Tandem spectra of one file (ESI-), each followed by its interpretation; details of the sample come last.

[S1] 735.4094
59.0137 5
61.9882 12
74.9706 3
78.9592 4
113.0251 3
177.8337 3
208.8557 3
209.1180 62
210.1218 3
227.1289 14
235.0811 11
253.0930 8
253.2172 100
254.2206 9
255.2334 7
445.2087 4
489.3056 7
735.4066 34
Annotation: No confident match or formula. Collision energy 27.5.

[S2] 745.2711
59.0138 96 C2H3O2-
71.0139 81 C3H3O2-
85.0296 15 C4H5O2-
89.0245 100 C3H5O3-
96.9602 24
101.0245 40 C4H5O3-
113.0246 36 C5H5O3-
119.0351 41 C4H7O4-
136.0167 15 C7H4O3-•
151.0401 18 C8H7O3-
162.0323 33 C9H6O3-•
165.0557 15 C9H9O3-
166.0272 15 C8H6O4-•
177.0556 19 C10H9O3-
179.0563 24 C6H11O6-
181.0508 15 C9H9O4-
191.0562 15 C7H11O6-
195.0663 17 C10H11O4-
Annotation: Ion C37H45O16-, likely [M-H]- of C37H46O16; structure open. (p = 0.99). Collision energy 27.5.

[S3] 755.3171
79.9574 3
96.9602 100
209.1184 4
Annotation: Not annotated. Collision energy 27.5.

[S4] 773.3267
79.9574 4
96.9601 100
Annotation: No confident match or formula. Collision energy 27.5.

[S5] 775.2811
59.0138 99 C2H3O2-
71.0138 84 C3H3O2-
85.0296 17 C4H5O2-
89.0244 100 C3H5O3-
101.0244 46 C4H5O3-
113.0246 36 C5H5O3-
119.0350 41 C4H7O4-
150.0323 55 C8H6O3-•
162.0322 35 C9H6O3-•
165.0557 56 C9H9O3-
166.0272 40 C8H6O4-•
177.0556 20 C10H9O3-
179.0562 24 C6H11O6-
181.0507 38 C9H9O4-
191.0558 25 C7H11O6-
195.0663 56 C10H11O4-
417.1556 29 C22H25O8-
577.2083 22 C32H33O10-
Annotation: Ion C38H47O17-, likely [M-H]- of C38H48O17; structure open. (p = 0.92). Collision energy 27.5.

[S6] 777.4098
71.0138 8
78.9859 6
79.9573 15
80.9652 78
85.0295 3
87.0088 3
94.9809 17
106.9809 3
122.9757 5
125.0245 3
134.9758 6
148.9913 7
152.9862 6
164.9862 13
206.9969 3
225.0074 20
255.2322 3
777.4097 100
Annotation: No confident match or formula. Collision energy 27.5.

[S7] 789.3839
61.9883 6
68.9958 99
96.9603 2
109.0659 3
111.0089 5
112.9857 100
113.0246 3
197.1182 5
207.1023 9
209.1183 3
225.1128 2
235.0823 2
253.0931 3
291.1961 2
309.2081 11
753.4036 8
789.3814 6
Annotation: No confident match or formula. Collision energy 27.5.

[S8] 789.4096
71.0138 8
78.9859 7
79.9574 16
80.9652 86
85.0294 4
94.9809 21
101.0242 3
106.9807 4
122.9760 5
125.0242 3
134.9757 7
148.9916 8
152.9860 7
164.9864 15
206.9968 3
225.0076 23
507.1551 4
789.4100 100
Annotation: Not annotated. Collision energy 27.5.

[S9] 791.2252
59.0138 53 C2H3O2-
71.0138 33 C3H3O2-
89.0244 31 C3H5O3-
93.0346 100 C6H5O-
101.0245 16 C4H5O3-
113.0245 14 C5H5O3-
119.0355 12 C4H7O4-
119.0502 32 C8H7O-
135.0453 10 C8H7O2-
137.0246 34 C7H5O3-
137.0609 31 C8H9O2-
161.0246 10 C9H5O3-
163.0402 27 C9H7O3-
181.0507 64 C9H9O4-
205.0506 23 C11H9O4-
223.0612 21 C11H11O5-
343.1034 97 C15H19O9-
387.0934 98 C16H19O11-
Annotation: Composition C33H43O22-; not identified further. (p = 0.97). Collision energy 27.5.

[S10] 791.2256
59.0138 46 C2H3O2-
71.0139 34 C3H3O2-
89.0245 33 C3H5O3-
93.0346 100 C6H5O-
101.0245 15 C4H5O3-
107.0503 9 C7H7O-
113.0246 12 C5H5O3-
119.0355 13 C4H7O4-
119.0503 30 C8H7O-
135.0454 9 C8H7O2-
137.0245 34 C7H5O3-
137.0609 32 C8H9O2-
163.0401 24 C9H7O3-
181.0507 65 C9H9O4-
205.0505 21 C11H9O4-
223.0613 16 C11H11O5-
343.1033 84 C15H19O9-
387.0934 98 C16H19O11-
Annotation: Composition C33H43O22-; not identified further. (p = 0.97). Collision energy 27.5.

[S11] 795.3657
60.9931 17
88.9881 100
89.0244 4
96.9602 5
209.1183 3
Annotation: Not annotated. Collision energy 27.5.

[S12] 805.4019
57.0345 3
69.0346 19 C4H5O-
71.0138 7 C3H3O2-
75.0088 19 C2H3O3-
85.0295 17 C4H5O2-
95.0139 2
113.0245 16 C5H5O3-
157.0143 32 C6H5O5-
647.3798 100 C36H55O10-
648.3832 20
Annotation: Composition C42H61O15-; not identified further. (p = 0.90). Collision energy 27.5.

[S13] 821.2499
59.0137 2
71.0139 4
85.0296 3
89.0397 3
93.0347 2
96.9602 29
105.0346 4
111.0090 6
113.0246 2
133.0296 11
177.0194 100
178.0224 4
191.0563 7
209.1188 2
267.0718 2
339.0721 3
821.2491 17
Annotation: No annotation. Collision energy 27.5.

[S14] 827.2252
131.0714 2
151.0038 8
178.9985 4
191.0563 2
243.0296 5 C13H7O5-
255.0300 17
271.0249 35
272.0291 3
300.0276 72 C15H8O7-•
301.0347 27
609.1462 100 C27H29O16-
610.1494 14
Annotation: Composition C36H43O22-; not identified further. (p = 0.93). Collision energy 27.5.

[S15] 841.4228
59.0138 8 C2H3O2-
71.0138 17 C3H3O2-
72.9930 4 C2HO3-
75.0087 30 C2H3O3-
85.0295 24 C4H5O2-
87.0087 7 C3H3O3-
89.0245 2 C3H5O3-
95.0139 3 C5H3O2-
96.9604 2
99.0088 5 C4H3O3-
113.0245 19 C5H5O3-
115.0039 2 C4H3O4-
116.0114 1
191.0563 1
503.3398 2 C30H47O6-
617.3719 1 C35H53O9-
679.3629 2
841.4226 100 C42H65O17- (precursor)
Annotation: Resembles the [M-H]- spectrum of Ilexoside xlviii (CC1(C)CCC2(C(=O)OC3OC(CO)C(O)C(O)C3O)CCC3(C)C(=CCC4C5(C)CCC(OC6OC(C(=O)O)C(O)C(O)C6O)C(C)(CO)C5CCC43C)C2C1, m/z 809.4329); the precursor differs by +O2. That gives C42H66O17 ([M-H]-). Reads as two more oxygens. Collision energy 27.5.

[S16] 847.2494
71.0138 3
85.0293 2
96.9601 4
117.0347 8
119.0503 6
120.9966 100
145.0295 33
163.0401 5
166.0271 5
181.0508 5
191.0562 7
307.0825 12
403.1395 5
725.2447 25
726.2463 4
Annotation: No annotation. Collision energy 27.5.

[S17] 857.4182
71.0138 24 C3H3O2-
72.9931 8 C2HO3-
75.0087 28 C2H3O3-
85.0295 27 C4H5O2-
87.0088 10 C3H3O3-
89.0244 5 C3H5O3-
93.0344 3
95.0139 2 C5H3O2-
96.9602 8
99.0088 5 C4H3O3-
101.0244 2 C4H5O3-
111.0088 4
113.0245 23 C5H5O3-
117.0193 2 C4H5O4-
191.0560 8
267.0718 3
695.3655 4 C36H55O13-
857.4198 100 C42H65O18- (precursor)
Annotation: Level 3: related to the [M-H]- ion of Bayogenin-3-O-beta-D-Glucuronopyranoside-28-O-beta-D-glucopyranosyl ester, CC1(C)CCC2(C(=O)OC3OC(CO)C(O)C(O)C3O)CCC3(C)C(=CCC4C5(C)CC(O)C(OC6OC(C(=O)O)C(O)C(O)C6O)C(C)(CO)C5CCC43C)C2C1, with +O2 (+31.9898 Da). That gives C42H66O18 ([M-H]-). The link is tentative. Collision energy 27.5.

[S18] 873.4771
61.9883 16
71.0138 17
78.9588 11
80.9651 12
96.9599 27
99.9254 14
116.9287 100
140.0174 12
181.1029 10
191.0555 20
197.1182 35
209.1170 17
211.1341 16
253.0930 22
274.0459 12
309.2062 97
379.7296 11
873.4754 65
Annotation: No annotation. Collision energy 27.5.

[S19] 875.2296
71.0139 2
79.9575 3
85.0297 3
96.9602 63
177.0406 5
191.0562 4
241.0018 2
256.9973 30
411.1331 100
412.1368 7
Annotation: Unassigned. Collision energy 27.5.

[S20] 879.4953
71.0138 21 C3H3O2-
85.0297 4 C4H5O2-
89.0244 12 C3H5O3-
99.0089 11 C4H3O3-
101.0244 11 C4H5O3-
113.0248 6 C5H5O3-
125.0971 6 C8H13O-
163.1130 7 C11H15O-
171.1026 15 C9H15O3-
181.1234 12 C11H17O2-
199.1338 8 C11H19O3-
207.1026 28 C12H15O3-
225.1132 38 C12H17O4-
243.1235 7 C12H19O5-
255.2330 62 C16H31O2-
397.1352 15 C15H25O12-
861.4817 13
879.4960 100 C43H75O18- (precursor)
Annotation: Ion C43H75O18-, likely [M-H]- of C43H76O18; structure open. (p = 0.90). Collision energy 27.5.

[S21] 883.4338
88.9881 100 C2HO4-
96.9601 4
793.4393 6 C42H65O14- (loss of C2H2O4)
Annotation: Composition C44H67O18-; not identified further. (p = 0.97). Collision energy 27.5.

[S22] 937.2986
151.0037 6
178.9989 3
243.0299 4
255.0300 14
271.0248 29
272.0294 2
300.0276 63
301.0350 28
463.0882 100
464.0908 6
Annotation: Not annotated. Collision energy 27.5.

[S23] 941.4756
68.9980 2 C3HO2-
71.0139 24 C3H3O2-
75.0088 16 C2H3O3-
83.0139 3 C4H3O2-
85.0295 15 C4H5O2-
87.0087 3 C3H3O3-
89.0246 7 C3H5O3-
93.0343 4 C6H5O-
95.0136 4 C5H3O2-
96.9601 4
99.0088 15 C4H3O3-
101.0242 3 C4H5O3-
111.0089 12 C5H3O3-
113.0245 6 C5H5O3-
191.0564 4 C7H11O6-
449.1455 3 C22H25O10-
779.4252 4 C41H63O14-
941.4759 100 C47H73O19- (precursor)
Annotation: Ion C47H73O19-, likely [M-H]- of C47H74O19; structure open. (p = 0.96). Collision energy 27.5.
Structure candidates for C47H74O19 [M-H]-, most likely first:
  CC1OC(OC2C(OC3C(OC4CCC5(C)C(CCC6(C)C5CC=C5C7CC(C)(C(=O)O)CC(O)C7(C)CCC56C)C4(C)CO)OC(C(=O)O)C(O)C3O)OCC(O)C2O)C(O)C(O)C1O (0.20)
  not listed (0.80)

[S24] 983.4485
87.0088 2
111.0088 100 C5H3O3-
173.0090 18 C6H5O6-
983.4471 2 C48H71O21- (precursor)
Annotation: Ion C48H71O21-, likely [M-H]- of C48H72O21; structure open. Class: Prenol lipids. (p = 0.97). Collision energy 27.5.

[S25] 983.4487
111.0088 100 C5H3O3-
173.0091 14 C6H5O6-
Annotation: Ion C48H71O21-, likely [M-H]- of C48H72O21; structure open. Class: Prenol lipids. (p = 0.97). Collision energy 27.5.

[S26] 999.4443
87.0088 2
111.0088 100 C5H3O3-
173.0091 16 C6H5O6-
825.4280 13 C42H65O16-
Annotation: Ion C48H71O22-, likely [M-H]- of C48H72O22; structure open. (p = 0.96). Collision energy 27.5.

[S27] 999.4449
87.0088 2
96.9602 3
111.0089 100 C5H3O3-
173.0092 16 C6H5O6-
825.4282 13 C42H65O16-
Annotation: Ion C48H71O22-, likely [M-H]- of C48H72O22; structure open. (p = 0.96). Collision energy 27.5.

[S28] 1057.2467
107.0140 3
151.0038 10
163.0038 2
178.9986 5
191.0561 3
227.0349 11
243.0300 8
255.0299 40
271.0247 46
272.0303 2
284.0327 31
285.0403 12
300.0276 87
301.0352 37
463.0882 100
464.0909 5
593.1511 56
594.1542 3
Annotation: Unassigned. Collision energy 27.5.

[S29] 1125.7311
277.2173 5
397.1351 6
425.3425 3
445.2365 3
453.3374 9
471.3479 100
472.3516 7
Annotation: Not annotated. Collision energy 27.5.

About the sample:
Species named by the depositors: Gardenia jasminoides
MS platform: Q Exactive
Data set: Reference metabolome of Gardenia jasminoides, several tissues, redundant spectra removed
